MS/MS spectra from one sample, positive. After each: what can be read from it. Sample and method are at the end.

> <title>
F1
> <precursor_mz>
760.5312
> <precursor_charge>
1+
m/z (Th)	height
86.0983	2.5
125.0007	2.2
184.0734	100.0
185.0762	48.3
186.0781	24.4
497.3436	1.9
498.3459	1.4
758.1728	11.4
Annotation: Lipid: PC O-36:8 (C44H74NO7P, [M+H]+). RT = 6.2 min.
Peaks: 184.0734 C5H15NO4P+

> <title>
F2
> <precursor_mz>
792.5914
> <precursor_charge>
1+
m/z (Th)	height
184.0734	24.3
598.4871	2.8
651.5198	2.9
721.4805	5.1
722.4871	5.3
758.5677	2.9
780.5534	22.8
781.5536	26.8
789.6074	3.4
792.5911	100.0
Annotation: Level 3: PC O-38:6 | C46H82NO7P | [M+H]+. RT = 6.2 min.
Peaks: 792.5911 precursor | 598.4871 C38H64NO4+ | 184.0734 C5H15NO4P+

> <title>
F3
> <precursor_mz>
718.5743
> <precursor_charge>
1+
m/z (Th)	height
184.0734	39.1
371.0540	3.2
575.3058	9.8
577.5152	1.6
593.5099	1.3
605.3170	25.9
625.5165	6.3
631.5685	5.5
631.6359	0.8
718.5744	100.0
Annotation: Level 3: PC O-32:1 | C40H80NO7P | [M+H]+. Only the total of carbons and double bonds is known. RT = 6.5 min.
Peaks: 718.5744 precursor | 625.5165 C34H74O7P+ | 184.0734 C5H15NO4P+

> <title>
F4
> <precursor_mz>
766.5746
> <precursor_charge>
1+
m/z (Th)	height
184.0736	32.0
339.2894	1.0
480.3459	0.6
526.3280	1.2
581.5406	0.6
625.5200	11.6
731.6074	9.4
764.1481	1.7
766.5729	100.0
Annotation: Lipid: PC O-36:5 (C44H80NO7P, [M+H]+). Sum composition; the individual chains are not resolved. RT = 6.5 min.
Peaks: 766.5729 precursor | 184.0736 C5H15NO4P+

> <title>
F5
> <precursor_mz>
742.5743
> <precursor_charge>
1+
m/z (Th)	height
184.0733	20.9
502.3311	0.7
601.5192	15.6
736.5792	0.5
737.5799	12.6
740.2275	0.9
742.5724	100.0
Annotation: ether phosphatidylcholine; PC O-34:3; C42H80NO7P; [M+H]+. Sum composition; the individual chains are not resolved. RT = 6.6 min.
Peaks: 742.5724 precursor | 601.5192 C39H69O4+ | 184.0733 C5H15NO4P+

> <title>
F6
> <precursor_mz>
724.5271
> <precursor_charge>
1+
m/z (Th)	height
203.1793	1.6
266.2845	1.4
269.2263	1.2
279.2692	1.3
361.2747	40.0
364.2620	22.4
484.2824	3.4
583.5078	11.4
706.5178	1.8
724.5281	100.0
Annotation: The ion is C41H75NO7P+. Class: Glycerophospholipids. Estimated probability 1.00. RT = 6.6 min.
Peaks: 724.5281 precursor | 706.5178 C41H73NO6P+ | 583.5078 C39H67O3+ | 484.2824 C25H43NO6P+ | 364.2620 C18H39NO4P+ | 361.2747 C23H37O3+ | 203.1793 C15H23+

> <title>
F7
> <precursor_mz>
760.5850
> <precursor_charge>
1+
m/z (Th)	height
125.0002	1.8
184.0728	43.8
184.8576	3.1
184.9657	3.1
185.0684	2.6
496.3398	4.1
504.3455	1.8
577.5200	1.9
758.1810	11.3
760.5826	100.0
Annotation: [M+H]+ of PC 34:1, C42H82NO8P (rule-based lipid annotation). RT = 6.6 min.
Peaks: 760.5826 precursor | 577.5200 C37H69O4+ | 504.3455 C26H51NO6P+ | 496.3398 C24H51NO7P+ | 184.0728 C5H15NO4P+ | 125.0002 C2H6O4P+

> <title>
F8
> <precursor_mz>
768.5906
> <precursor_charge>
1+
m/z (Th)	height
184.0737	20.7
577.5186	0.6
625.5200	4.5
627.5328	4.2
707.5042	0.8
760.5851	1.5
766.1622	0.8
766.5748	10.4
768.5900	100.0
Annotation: ether phosphatidylcholine; PC O-36:4; C44H82NO7P; [M+H]+. RT = 6.6 min.
Peaks: 768.5900 precursor | 627.5328 C41H71O4+ | 184.0737 C5H15NO4P+

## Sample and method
Sample origin: Mus musculus
Method: QTOF positive mode
Material: plasma
Treatment: control diet (maternal)
Time: 10.4 months of age
Title: Metabolomics Workbench ST000779 - GNPS - Lipidomics pilot project for mice exposure to bisphenol A and high fat diets
Repository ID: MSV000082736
